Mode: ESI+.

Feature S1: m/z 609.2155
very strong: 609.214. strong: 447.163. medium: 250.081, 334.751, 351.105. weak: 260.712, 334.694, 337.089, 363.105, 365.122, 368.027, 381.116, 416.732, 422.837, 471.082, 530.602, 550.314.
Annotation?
The ion is C27H38NaO14+. Estimated probability 0.92. Retention 3.6 min.
Fragment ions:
  250.081 C11H15NaO5+•
  337.089 C14H18NaO8+
  351.105 C15H20NaO8+
  363.105 C16H20NaO8+
  381.116 C16H22NaO9+
  447.163 C21H28NaO9+
  609.214 C27H38NaO14+ (precursor)

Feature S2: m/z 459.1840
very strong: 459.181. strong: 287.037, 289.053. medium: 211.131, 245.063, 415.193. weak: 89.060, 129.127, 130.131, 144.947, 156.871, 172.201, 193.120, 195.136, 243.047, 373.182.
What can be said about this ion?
C19H32NaO11+; most likely C19H32O11 as [M+Na]+. No structure assigned. Estimated probability 0.98. Retention 3.8 min.
Fragment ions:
  89.060 C4H9O2+
  129.127 C8H17O+
  193.120 C10H18NaO2+
  195.136 C10H20NaO2+
  211.131 C10H20NaO3+
  243.047 C8H12NaO7+
  245.063 C8H14NaO7+
  287.037 C9H12NaO9+
  289.053 C9H14NaO9+
  415.193 C18H32NaO9+ (loss of CO2)
  459.181 C19H32NaO11+ (precursor)

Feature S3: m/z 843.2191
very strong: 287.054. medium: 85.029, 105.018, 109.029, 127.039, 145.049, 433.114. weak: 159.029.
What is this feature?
The ion is C36H43O23+. Likely class: Flavonoids. Estimated probability 0.98. Retention 4.0 min.
Fragment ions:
  85.029 C4H5O2+
  105.018 C3H5O4+
  109.029 C6H5O2+
  127.039 C6H7O3+
  145.049 C6H9O4+
  287.054 C15H11O6+
  433.114 C21H21O10+

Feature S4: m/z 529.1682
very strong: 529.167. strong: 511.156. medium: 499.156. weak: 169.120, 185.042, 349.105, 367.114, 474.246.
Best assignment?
C25H30NaO11+; most likely C25H30O11 as [M+Na]+. No structure assigned. Estimated probability 0.99. Retention 4.0 min.
Fragment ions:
  185.042 C6H10NaO5+
  349.105 C19H18NaO5+
  367.114 C19H20NaO6+
  499.156 C24H28NaO10+ (loss of CH2O)
  511.156 C25H28NaO10+ (loss of H2O)
  529.167 C25H30NaO11+ (precursor)

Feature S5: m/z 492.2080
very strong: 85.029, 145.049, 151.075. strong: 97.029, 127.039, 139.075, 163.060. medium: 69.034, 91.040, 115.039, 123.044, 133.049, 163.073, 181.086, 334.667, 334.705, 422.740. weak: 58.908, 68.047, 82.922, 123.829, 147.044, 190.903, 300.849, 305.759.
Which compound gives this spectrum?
[M+NH4]+ of C21H30O12; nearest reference C=CCc1ccc(OC2OC(COC3OC(CO)C(O)C(O)C3O)C(O)C(O)C2O)c(O)c1, or a close isomer. Ambiguous: 4-Allyl-o-phenylenebis(beta-D-glucopyranoside) (C=CCc1ccc(OC2OC(CO)C(O)C(O)C2O)c(OC2OC(CO)C(O)C(O)C2O)c1) fits too. Retention 4.1 min.
Fragment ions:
  69.034 C4H5O+
  85.029 C4H5O2+
  91.040 C3H7O3+
  97.029 C5H5O2+
  123.044 C7H7O2+
  127.039 C6H7O3+
  145.049 C6H9O4+
  151.075 C9H11O2+
  163.060 C6H11O5+

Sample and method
Sample origin: Eryngium yuccifolium
Acquired on: Orbitrap Fusion
Study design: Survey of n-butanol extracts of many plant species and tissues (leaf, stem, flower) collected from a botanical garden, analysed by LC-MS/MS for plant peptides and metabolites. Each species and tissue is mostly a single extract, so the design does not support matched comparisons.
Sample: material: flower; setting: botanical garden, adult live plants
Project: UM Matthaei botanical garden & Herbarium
Tags: Plant peptides
MassIVE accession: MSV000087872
